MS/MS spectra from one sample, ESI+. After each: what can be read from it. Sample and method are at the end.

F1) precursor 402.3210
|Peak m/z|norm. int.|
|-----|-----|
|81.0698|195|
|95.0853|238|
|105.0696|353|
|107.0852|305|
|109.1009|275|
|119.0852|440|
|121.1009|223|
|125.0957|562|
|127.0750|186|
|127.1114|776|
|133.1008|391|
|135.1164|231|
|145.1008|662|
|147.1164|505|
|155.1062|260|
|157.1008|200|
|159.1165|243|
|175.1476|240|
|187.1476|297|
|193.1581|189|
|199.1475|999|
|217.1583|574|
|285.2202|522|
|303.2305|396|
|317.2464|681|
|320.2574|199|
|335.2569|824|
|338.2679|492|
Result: Level 4: C22H44NO5+. Observed at 9.9 min.
Fragment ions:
- m/z 81.0698 C6H9+
- m/z 95.0853 C7H11+
- m/z 105.0696 C8H9+
- m/z 107.0852 C8H11+
- m/z 109.1009 C8H13+
- m/z 119.0852 C9H11+
- m/z 125.0957 C8H13O+
- m/z 127.0750 C7H11O2+
- m/z 127.1114 C8H15O+
- m/z 135.1164 C10H15+
- m/z 155.1062 C9H15O2+
- m/z 157.1008 C12H13+
- m/z 175.1476 C13H19+
- m/z 187.1476 C14H19+
- m/z 193.1581 C13H21O+
- m/z 199.1475 C15H19+
- m/z 217.1583 C15H21O+
- m/z 285.2202 C20H29O+
- m/z 303.2305 C20H31O2+ (C2H13NO3 lost)
- m/z 317.2464 C21H33O2+ (CH11NO3 lost)
- m/z 320.2574 C20H34NO2+ (C2H10O3 lost)
- m/z 335.2569 C21H35O3+ (CH9NO2 lost)
- m/z 338.2679 C20H36NO3+ (C2H8O2 lost)

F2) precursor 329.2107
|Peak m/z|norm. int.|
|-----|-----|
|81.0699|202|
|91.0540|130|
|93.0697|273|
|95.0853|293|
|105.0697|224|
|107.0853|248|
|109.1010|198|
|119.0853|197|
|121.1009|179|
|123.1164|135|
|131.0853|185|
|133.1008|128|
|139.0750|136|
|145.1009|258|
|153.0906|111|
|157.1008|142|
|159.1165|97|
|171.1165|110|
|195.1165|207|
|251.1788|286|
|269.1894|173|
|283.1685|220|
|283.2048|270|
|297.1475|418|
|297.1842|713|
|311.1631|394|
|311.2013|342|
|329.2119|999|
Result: Ion formula C21H29O3+; adduct and structure open. Observed at 9.9 min.
Fragment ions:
- m/z 81.0699 C6H9+
- m/z 91.0540 C7H7+
- m/z 93.0697 C7H9+
- m/z 95.0853 C7H11+
- m/z 105.0697 C8H9+
- m/z 107.0853 C8H11+
- m/z 109.1010 C8H13+
- m/z 119.0853 C9H11+
- m/z 123.1164 C9H15+
- m/z 131.0853 C10H11+
- m/z 139.0750 C8H11O2+
- m/z 153.0906 C9H13O2+
- m/z 157.1008 C12H13+
- m/z 171.1165 C13H15+
- m/z 195.1165 C15H15+
- m/z 251.1788 C19H23+ (C2H6O3 lost)
- m/z 269.1894 C19H25O+ (C2H4O2 lost)
- m/z 283.1685 C19H23O2+ (C2H6O lost)
- m/z 283.2048 C20H27O+ (CH2O2 lost)
- m/z 297.1842 C20H25O2+ (CH4O lost)
- m/z 329.2119 precursor

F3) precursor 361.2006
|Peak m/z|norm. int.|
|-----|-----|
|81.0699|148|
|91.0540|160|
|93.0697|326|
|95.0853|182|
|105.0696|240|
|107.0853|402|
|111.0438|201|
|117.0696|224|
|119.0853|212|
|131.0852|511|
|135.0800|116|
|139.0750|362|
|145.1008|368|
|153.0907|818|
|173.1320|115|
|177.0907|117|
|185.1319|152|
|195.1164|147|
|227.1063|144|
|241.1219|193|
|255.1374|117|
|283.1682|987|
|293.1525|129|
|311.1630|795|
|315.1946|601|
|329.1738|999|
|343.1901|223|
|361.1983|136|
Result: Ion formula C21H29O5+; adduct and structure open. Observed at 9.9 min.
Fragment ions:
- m/z 81.0699 C6H9+
- m/z 91.0540 C7H7+
- m/z 93.0697 C7H9+
- m/z 95.0853 C7H11+
- m/z 105.0696 C8H9+
- m/z 107.0853 C8H11+
- m/z 111.0438 C6H7O2+
- m/z 117.0696 C9H9+
- m/z 119.0853 C9H11+
- m/z 131.0852 C10H11+
- m/z 135.0800 C9H11O+
- m/z 139.0750 C8H11O2+
- m/z 153.0907 C9H13O2+
- m/z 173.1320 C13H17+
- m/z 177.0907 C11H13O2+
- m/z 185.1319 C14H17+
- m/z 195.1164 C15H15+
- m/z 227.1063 C15H15O2+
- m/z 241.1219 C16H17O2+
- m/z 255.1374 C17H19O2+
- m/z 283.1682 C19H23O2+ (C2H6O3 lost)
- m/z 293.1525 C20H21O2+ (CH8O3 lost)
- m/z 311.1630 C20H23O3+ (CH6O2 lost)
- m/z 315.1946 C20H27O3+ (CH2O2 lost)
- m/z 329.1738 C20H25O4+ (CH4O lost)
- m/z 343.1901 C21H27O4+ (H2O lost)
- m/z 361.1983 precursor
